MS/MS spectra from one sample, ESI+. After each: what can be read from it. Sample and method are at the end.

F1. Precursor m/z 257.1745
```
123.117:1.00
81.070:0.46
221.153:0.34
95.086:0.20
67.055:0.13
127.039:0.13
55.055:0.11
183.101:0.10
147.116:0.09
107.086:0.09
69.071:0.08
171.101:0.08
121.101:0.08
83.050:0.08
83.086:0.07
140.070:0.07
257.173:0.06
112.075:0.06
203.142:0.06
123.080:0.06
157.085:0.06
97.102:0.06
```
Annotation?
Likely formula C14H24O4 ([M+H]+, ion C14H25O4+). (p = 0.94). Elutes at 21.2 min.
Assigned peaks: 55.055 C4H7+ | 67.055 C5H7+ | 69.071 C5H9+ | 81.070 C6H9+ | 83.050 C5H7O+ | 83.086 C6H11+ | 95.086 C7H11+ | 97.102 C7H13+ | 107.086 C8H11+ | 121.101 C9H13+ | 123.080 C8H11O+ | 123.117 C9H15+ | 127.039 C6H7O3+ | 147.116 C11H15+ | 157.085 C8H13O3+ | 171.101 C9H15O3+ (loss of C5H10O) | 183.101 C10H15O3+ (loss of C4H10O) | 203.142 C14H19O+ (loss of 3 H2O) | 221.153 C14H21O2+ (loss of 2 H2O) | 257.173 C14H25O4+ (precursor)

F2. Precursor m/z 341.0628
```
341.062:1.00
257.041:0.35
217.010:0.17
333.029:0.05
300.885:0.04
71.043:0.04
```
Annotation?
Ion formula C16H14NaO7+; adduct and structure open. (p = 0.93). Elutes at 21.3 min.
Assigned peaks: 217.010 C9H6NaO5+ | 257.041 C12H10NaO5+ (loss of C4H4O2) | 341.062 C16H14NaO7+ (precursor)

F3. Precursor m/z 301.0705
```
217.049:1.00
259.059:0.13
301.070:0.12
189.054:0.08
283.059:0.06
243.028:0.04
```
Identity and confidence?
Ion formula C16H13O6+; adduct and structure open. (p = 1.00). Elutes at 21.3 min.
Assigned peaks: 189.054 C11H9O3+ | 217.049 C12H9O4+ (loss of C4H4O2) | 243.028 C13H7O5+ (loss of C3H6O) | 259.059 C14H11O5+ (loss of C2H2O) | 283.059 C16H11O5+ (loss of H2O) | 301.070 C16H13O6+ (precursor)

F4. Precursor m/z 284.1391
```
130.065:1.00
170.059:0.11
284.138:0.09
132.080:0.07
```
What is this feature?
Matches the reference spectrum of cyclo(L-Trp-L-Pro). Formula C16H17N3O2, ion [M+H]+, structure O=C1NC(Cc2c[nH]c3ccccc23)C(=O)N2CCCC12. No standard was run, so an isomer is possible. Compound class: Carboxylic acids and derivatives. Elutes at 21.3 min.
Assigned peaks: 130.065 C9H8N+ indolylmethyl (quinolinium) | 132.080 C9H10N+ | 170.059 C11H8NO+ | 284.138 C16H18N3O2+ (precursor)

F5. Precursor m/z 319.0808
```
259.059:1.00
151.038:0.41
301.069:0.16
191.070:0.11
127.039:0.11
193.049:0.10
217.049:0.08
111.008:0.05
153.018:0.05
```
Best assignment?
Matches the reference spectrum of Octoketide 4b. Formula C16H14O7, ion [M+H]+, structure Cc1cc(O)cc2c1C(=O)CC(O)(Cc1cc(=O)cc(O)o1)O2. Stereochemistry is not determined. Class: Benzopyrans. Elutes at 21.3 min.
Assigned peaks: 111.008 C5H3O3+ | 127.039 C6H7O3+ | 151.038 C8H7O3+ | 153.018 C7H5O4+ | 191.070 C11H11O3+ | 193.049 C10H9O4+ | 217.049 C12H9O4+ | 259.059 C14H11O5+ (loss of C2H4O2) | 301.069 C16H13O6+ (loss of H2O)

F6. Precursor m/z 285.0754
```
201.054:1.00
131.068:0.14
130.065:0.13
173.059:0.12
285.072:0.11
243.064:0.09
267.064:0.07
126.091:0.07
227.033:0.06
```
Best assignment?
Likely formula C16H12O5 ([M+H]+, ion C16H13O5+). (p = 0.95). Elutes at 21.3 min.
Possible structures for C16H12O5 [M+H]+ (probability): 5-[(4-hydroxy-6-oxopyran-2-yl)methyl]-2-methylchromen-4-one, Cc1cc(=O)c2c(Cc3cc(O)cc(=O)o3)cccc2o1: 36% | Dehydromutactin, Cc1cc(O)c2c(O)cccc2c1-c1cc(O)cc(=O)o1: 12% | not listed: 52%
Assigned peaks: 173.059 C11H9O2+ | 201.054 C12H9O3+ (loss of C4H4O2) | 227.033 C13H7O4+ (loss of C3H6O) | 243.064 C14H11O4+ (loss of C2H2O) | 267.064 C16H11O4+ (loss of H2O) | 285.072 C16H13O5+ (precursor)

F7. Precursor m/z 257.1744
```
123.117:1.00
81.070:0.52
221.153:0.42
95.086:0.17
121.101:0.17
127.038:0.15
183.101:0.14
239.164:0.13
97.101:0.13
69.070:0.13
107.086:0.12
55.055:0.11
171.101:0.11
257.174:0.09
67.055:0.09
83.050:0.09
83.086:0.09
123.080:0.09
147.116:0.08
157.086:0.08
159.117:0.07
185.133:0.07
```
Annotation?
Likely formula C14H24O4 ([M+H]+, ion C14H25O4+). (p = 0.94). Elutes at 21.3 min.
Assigned peaks: 55.055 C4H7+ | 67.055 C5H7+ | 69.070 C5H9+ | 81.070 C6H9+ | 83.050 C5H7O+ | 83.086 C6H11+ | 95.086 C7H11+ | 97.101 C7H13+ | 107.086 C8H11+ | 121.101 C9H13+ | 123.080 C8H11O+ | 123.117 C9H15+ | 127.038 C6H7O3+ | 147.116 C11H15+ | 157.086 C8H13O3+ | 159.117 C12H15+ (loss of C2H10O4) | 171.101 C9H15O3+ (loss of C5H10O) | 183.101 C10H15O3+ (loss of C4H10O) | 185.133 C14H17+ (loss of H8O4) | 221.153 C14H21O2+ (loss of 2 H2O) | 239.164 C14H23O3+ (loss of H2O) | 257.174 C14H25O4+ (precursor)

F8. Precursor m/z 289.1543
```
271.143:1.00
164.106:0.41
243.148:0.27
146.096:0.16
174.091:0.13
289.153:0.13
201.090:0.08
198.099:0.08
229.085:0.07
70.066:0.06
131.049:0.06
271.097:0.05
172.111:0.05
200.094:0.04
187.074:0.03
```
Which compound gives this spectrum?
Likely formula C16H20N2O3 ([M+H]+, ion C16H21N2O3+). Class: Carboxylic acids and derivatives. (p = 0.97). Elutes at 21.3 min.
Possible structures for C16H20N2O3 [M+H]+ (probability): O=C1C(Cc2ccccc2)N(CCO)C(=O)C2CCCN12 (in silico): 17% | not listed: 83%
Assigned peaks: 70.066 C4H8N+ | 131.049 C9H7O+ | 146.096 C10H12N+ | 164.106 C10H14NO+ | 172.111 C12H14N+ | 174.091 C11H12NO+ | 201.090 C13H13O2+ (loss of C3H8N2O) | 229.085 C14H13O3+ (loss of C2H8N2) | 243.148 C15H19N2O+ (loss of CH2O2) | 271.143 C16H19N2O2+ (loss of H2O) | 289.153 C16H21N2O3+ (precursor)

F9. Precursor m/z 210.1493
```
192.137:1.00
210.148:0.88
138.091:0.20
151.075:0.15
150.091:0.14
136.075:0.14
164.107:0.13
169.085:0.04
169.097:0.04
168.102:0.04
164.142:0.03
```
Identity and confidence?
Likely formula C12H19NO2 ([M+H]+, ion C12H20NO2+). (p = 0.99). Elutes at 21.3 min.
Assigned peaks: 136.075 C8H10NO+ (loss of C4H10O) | 138.091 C8H12NO+ (loss of C4H8O) | 150.091 C9H12NO+ (loss of C3H8O) | 151.075 C9H11O2+ (loss of C3H9N) | 164.107 C10H14NO+ (loss of C2H6O) | 192.137 C12H18NO+ (loss of H2O) | 210.148 C12H20NO2+ (precursor)

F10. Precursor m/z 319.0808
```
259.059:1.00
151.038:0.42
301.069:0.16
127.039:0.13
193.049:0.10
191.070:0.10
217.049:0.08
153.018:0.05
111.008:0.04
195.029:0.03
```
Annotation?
[M+H]+ of Octoketide 4b (C16H14O7); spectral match. Cc1cc(O)cc2c1C(=O)CC(O)(Cc1cc(=O)cc(O)o1)O2 A positional isomer or stereoisomer could give the same spectrum. Compound class: Organoheterocyclic compounds > Benzopyrans. Elutes at 21.3 min.
Assigned peaks: 111.008 C5H3O3+ | 127.039 C6H7O3+ | 151.038 C8H7O3+ | 153.018 C7H5O4+ | 191.070 C11H11O3+ | 193.049 C10H9O4+ | 195.029 C9H7O5+ | 217.049 C12H9O4+ | 259.059 C14H11O5+ (loss of C2H4O2) | 301.069 C16H13O6+ (loss of H2O)

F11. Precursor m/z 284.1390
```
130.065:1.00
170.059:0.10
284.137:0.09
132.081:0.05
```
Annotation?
cyclo(L-Trp-L-Pro), C16H17N3O2, [M+H]+, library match (level 2). SMILES c1ccc2c(CC3NC(=O)C4CCCN4C3=O)c[nH]c2c1 Stereochemistry is not determined. Class: Organic acids and derivatives / Carboxylic acids and derivatives. Elutes at 21.3 min.
Assigned peaks: 130.065 C9H8N+ indolylmethyl (quinolinium) | 132.081 C9H10N+ | 170.059 C11H8NO+ | 284.137 C16H18N3O2+ (precursor)

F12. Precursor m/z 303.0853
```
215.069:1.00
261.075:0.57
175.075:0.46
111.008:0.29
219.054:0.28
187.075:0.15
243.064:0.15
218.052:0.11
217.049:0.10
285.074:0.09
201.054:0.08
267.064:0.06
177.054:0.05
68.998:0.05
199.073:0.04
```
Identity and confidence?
Likely formula C16H14O6 ([M+H]+, ion C16H15O6+). (p = 0.96). Elutes at 21.3 min.
Possible structures for C16H14O6 [M+H]+ (probability): CC1(O)CC(=O)c2c(Cc3cc(O)cc(=O)o3)cccc2O1: 26% | Mutactin, Cc1cc(O)c2c(c1-c1cc(=O)cc(O)o1)CC(O)CC2=O: 11% | CC1(O)CC(=O)c2c(O)cccc2C1c1cc(O)cc(=O)o1: 11% | not listed: 52%
Assigned peaks: 68.998 C3HO2+ | 111.008 C5H3O3+ | 175.075 C11H11O2+ | 177.054 C10H9O3+ | 187.075 C12H11O2+ | 201.054 C12H9O3+ | 215.069 C13H11O3+ (loss of C3H4O3) | 217.049 C12H9O4+ (loss of C4H6O2) | 243.064 C14H11O4+ (loss of C2H4O2) | 261.075 C14H13O5+ (loss of C2H2O) | 267.064 C16H11O4+ (loss of 2 H2O) | 285.074 C16H13O5+ (loss of H2O)

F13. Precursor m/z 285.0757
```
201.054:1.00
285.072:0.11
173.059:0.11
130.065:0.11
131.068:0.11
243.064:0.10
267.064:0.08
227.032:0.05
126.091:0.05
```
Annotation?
Likely formula C16H12O5 ([M+H]+, ion C16H13O5+). (p = 0.95). Elutes at 21.3 min.
Possible structures for C16H12O5 [M+H]+ (probability): 5-[(4-hydroxy-6-oxopyran-2-yl)methyl]-2-methylchromen-4-one, Cc1cc(=O)c2c(Cc3cc(O)cc(=O)o3)cccc2o1: 36% | Dehydromutactin, Cc1cc(O)c2c(O)cccc2c1-c1cc(O)cc(=O)o1: 12% | not listed: 52%
Assigned peaks: 173.059 C11H9O2+ | 201.054 C12H9O3+ (loss of C4H4O2) | 227.032 C13H7O4+ (loss of C3H6O) | 243.064 C14H11O4+ (loss of C2H2O) | 267.064 C16H11O4+ (loss of H2O) | 285.072 C16H13O5+ (precursor)

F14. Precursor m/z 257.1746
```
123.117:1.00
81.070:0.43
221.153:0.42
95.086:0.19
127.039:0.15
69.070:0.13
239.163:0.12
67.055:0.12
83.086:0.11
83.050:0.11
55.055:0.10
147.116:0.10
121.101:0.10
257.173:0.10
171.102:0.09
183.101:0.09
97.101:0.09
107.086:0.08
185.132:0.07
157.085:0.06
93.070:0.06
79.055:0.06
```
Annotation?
Likely formula C14H24O4 ([M+H]+, ion C14H25O4+). (p = 0.95). Elutes at 21.3 min.
Assigned peaks: 55.055 C4H7+ | 67.055 C5H7+ | 69.070 C5H9+ | 79.055 C6H7+ | 81.070 C6H9+ | 83.050 C5H7O+ | 83.086 C6H11+ | 93.070 C7H9+ | 95.086 C7H11+ | 97.101 C7H13+ | 107.086 C8H11+ | 121.101 C9H13+ | 123.117 C9H15+ | 127.039 C6H7O3+ | 147.116 C11H15+ | 157.085 C8H13O3+ | 171.102 C9H15O3+ (loss of C5H10O) | 183.101 C10H15O3+ (loss of C4H10O) | 185.132 C14H17+ (loss of H8O4) | 221.153 C14H21O2+ (loss of 2 H2O) | 239.163 C14H23O3+ (loss of H2O) | 257.173 C14H25O4+ (precursor)

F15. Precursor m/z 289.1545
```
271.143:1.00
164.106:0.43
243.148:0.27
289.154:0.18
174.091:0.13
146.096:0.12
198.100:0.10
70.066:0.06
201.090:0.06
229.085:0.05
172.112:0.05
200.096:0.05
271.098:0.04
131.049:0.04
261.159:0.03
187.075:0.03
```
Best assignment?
Likely formula C16H20N2O3 ([M+H]+, ion C16H21N2O3+). Class: Carboxylic acids and derivatives. (p = 0.98). Elutes at 21.3 min.
Possible structures for C16H20N2O3 [M+H]+ (probability): O=C1C(Cc2ccccc2)N(CCO)C(=O)C2CCCN12 (in silico): 17% | not listed: 83%
Assigned peaks: 70.066 C4H8N+ | 131.049 C9H7O+ | 146.096 C10H12N+ | 164.106 C10H14NO+ | 172.112 C12H14N+ | 174.091 C11H12NO+ | 198.100 C9H14N2O3+• | 201.090 C13H13O2+ (loss of C3H8N2O) | 229.085 C14H13O3+ (loss of C2H8N2) | 243.148 C15H19N2O+ (loss of CH2O2) | 271.143 C16H19N2O2+ (loss of H2O) | 289.154 C16H21N2O3+ (precursor)

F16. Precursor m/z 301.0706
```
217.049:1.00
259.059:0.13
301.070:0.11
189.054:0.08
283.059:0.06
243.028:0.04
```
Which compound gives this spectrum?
Ion formula C16H13O6+; adduct and structure open. (p = 1.00). Elutes at 21.3 min.
Assigned peaks: 189.054 C11H9O3+ | 217.049 C12H9O4+ (loss of C4H4O2) | 259.059 C14H11O5+ (loss of C2H2O) | 283.059 C16H11O5+ (loss of H2O) | 301.070 C16H13O6+ (precursor)

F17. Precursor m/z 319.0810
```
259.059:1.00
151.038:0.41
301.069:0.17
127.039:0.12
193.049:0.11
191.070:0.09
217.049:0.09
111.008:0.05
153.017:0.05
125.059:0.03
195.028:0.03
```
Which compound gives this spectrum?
C16H14O7, seen as [M+H]+. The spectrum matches Octoketide 4b, Cc1cc(O)cc2c1C(=O)CC(O)(Cc1cc(=O)cc(O)o1)O2 (MSI level 2). Class: Organoheterocyclic compounds > Benzopyrans. Elutes at 21.3 min.
Assigned peaks: 111.008 C5H3O3+ | 125.059 C7H9O2+ | 127.039 C6H7O3+ | 151.038 C8H7O3+ | 153.017 C7H5O4+ | 191.070 C11H11O3+ | 193.049 C10H9O4+ | 195.028 C9H7O5+ | 217.049 C12H9O4+ | 259.059 C14H11O5+ (loss of C2H4O2) | 301.069 C16H13O6+ (loss of H2O)

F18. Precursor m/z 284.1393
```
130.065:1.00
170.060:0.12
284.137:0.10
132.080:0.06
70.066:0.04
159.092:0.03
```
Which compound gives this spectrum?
Putatively cyclo(L-Trp-L-Pro) (C16H17N3O2, [M+H]+): O=C1NC(Cc2c[nH]c3ccccc23)C(=O)N2CCCC12. Compound class: Organic acids and derivatives > Carboxylic acids and derivatives. Elutes at 21.3 min.
Assigned peaks: 70.066 C4H8N+ pyrrolinium (proline/pyrrolidine immonium) | 130.065 C9H8N+ indolylmethyl (quinolinium) | 132.080 C9H10N+ | 159.092 C10H11N2+ tryptophan immonium | 170.060 C11H8NO+ | 284.137 C16H18N3O2+ (precursor)

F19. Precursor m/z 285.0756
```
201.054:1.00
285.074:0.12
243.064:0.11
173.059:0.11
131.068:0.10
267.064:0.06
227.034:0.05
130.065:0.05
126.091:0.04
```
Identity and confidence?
Likely formula C16H12O5 ([M+H]+, ion C16H13O5+). (p = 0.96). Elutes at 21.3 min.
Possible structures for C16H12O5 [M+H]+ (probability): 5-[(4-hydroxy-6-oxopyran-2-yl)methyl]-2-methylchromen-4-one, Cc1cc(=O)c2c(Cc3cc(O)cc(=O)o3)cccc2o1: 36% | Dehydromutactin, Cc1cc(O)c2c(O)cccc2c1-c1cc(O)cc(=O)o1: 12% | not listed: 52%
Assigned peaks: 173.059 C11H9O2+ | 201.054 C12H9O3+ (loss of C4H4O2) | 227.034 C13H7O4+ (loss of C3H6O) | 243.064 C14H11O4+ (loss of C2H2O) | 267.064 C16H11O4+ (loss of H2O) | 285.074 C16H13O5+ (precursor)

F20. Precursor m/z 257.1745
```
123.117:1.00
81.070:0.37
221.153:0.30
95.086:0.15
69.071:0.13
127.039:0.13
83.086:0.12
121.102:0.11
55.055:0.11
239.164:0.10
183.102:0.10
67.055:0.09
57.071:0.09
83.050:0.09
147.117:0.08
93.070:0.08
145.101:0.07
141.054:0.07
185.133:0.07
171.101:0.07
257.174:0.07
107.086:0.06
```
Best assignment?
Likely formula C14H24O4 ([M+H]+, ion C14H25O4+). (p = 0.95). Elutes at 21.3 min.
Assigned peaks: 67.055 C5H7+ | 69.071 C5H9+ | 81.070 C6H9+ | 83.050 C5H7O+ | 83.086 C6H11+ | 93.070 C7H9+ | 95.086 C7H11+ | 107.086 C8H11+ | 121.102 C9H13+ | 123.117 C9H15+ | 127.039 C6H7O3+ | 141.054 C7H9O3+ | 145.101 C11H13+ | 147.117 C11H15+ | 171.101 C9H15O3+ (loss of C5H10O) | 183.102 C10H15O3+ (loss of C4H10O) | 185.133 C14H17+ (loss of H8O4) | 221.153 C14H21O2+ (loss of 2 H2O) | 239.164 C14H23O3+ (loss of H2O) | 257.174 C14H25O4+ (precursor)

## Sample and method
Source: Streptomyces coelicolor
MS platform: Diones UltiMate 3000
Preparation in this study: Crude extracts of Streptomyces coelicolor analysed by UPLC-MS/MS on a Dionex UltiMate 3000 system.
Data set: Streptomyces data August 2019
Tags: Streptomyces
